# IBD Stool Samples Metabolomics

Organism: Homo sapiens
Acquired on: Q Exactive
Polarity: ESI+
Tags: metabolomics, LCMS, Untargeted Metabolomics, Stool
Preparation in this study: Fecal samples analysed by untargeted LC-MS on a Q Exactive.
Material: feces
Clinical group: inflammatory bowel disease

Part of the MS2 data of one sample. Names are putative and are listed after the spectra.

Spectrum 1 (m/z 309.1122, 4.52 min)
strong (>30%): 163.0391 [C9H7O3+] 251.0704 [C16H11O3+ (C3H6O lost)]
medium (5-30%): 147.0807 [C10H11O+] 164.0425 209.1176 237.1123 252.0738 309.1123 [precursor]
weak (<5%): 95.0856 191.0345 [C10H7O4+] 293.2115
Spectrum 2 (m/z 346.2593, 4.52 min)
strong (>30%): 275.2008 [C18H27O2+ (H9NO3 lost)] 293.2113 [C18H29O3+ (2 H2O + NH3 lost)] 311.2218 [C18H31O4+ (H2O + NH3 lost)]
medium (5-30%): 67.0546 [C5H7+] 81.0701 [C6H9+] 93.0700 [C7H9+] 95.0856 [C7H11+] 109.1014 [C8H13+] 121.1015 [C9H13+] 135.1172 [C10H15+] 153.0913 [C9H13O2+] 167.1069 [C10H15O2+] 247.2060 [C17H27O+ (CH9NO4 lost)] 257.1901 [C18H25O+ (H11NO4 lost)] 265.2162 [C17H29O2+ (CH7NO3 lost)] 276.2043 294.2147 312.2252
Spectrum 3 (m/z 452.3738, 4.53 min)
strong (>30%): 81.0701 [C6H9+] 95.0856 [C7H11+] 109.1014 [C8H13+] 381.3157 [C27H41O+ (H9NO3 lost)] 399.3260 [C27H43O2+ (2 H2O + NH3 lost)] 413.2665 417.3365 [C27H45O3+ (H2O + NH3 lost)] 435.3474 [C27H47O4+ (NH3 lost)] 436.3508
medium (5-30%): 107.0857 [C8H11+] 135.1172 [C10H15+] 145.1016 [C11H13+] 147.1173 [C11H15+] 159.1170 [C12H15+] 173.1330 [C13H17+] 255.2114 382.3190 400.3297

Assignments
1 (309.1122): Ion C19H17O4+, likely [M+H]+ of C19H16O4; structure open. Confidence 0.96.
2 (346.2593): Ion C18H36NO5+, likely [M+NH4]+ of C18H32O5; structure open.
3 (452.3738): Ion formula C27H50NO4+; adduct and structure open. Confidence 0.98.
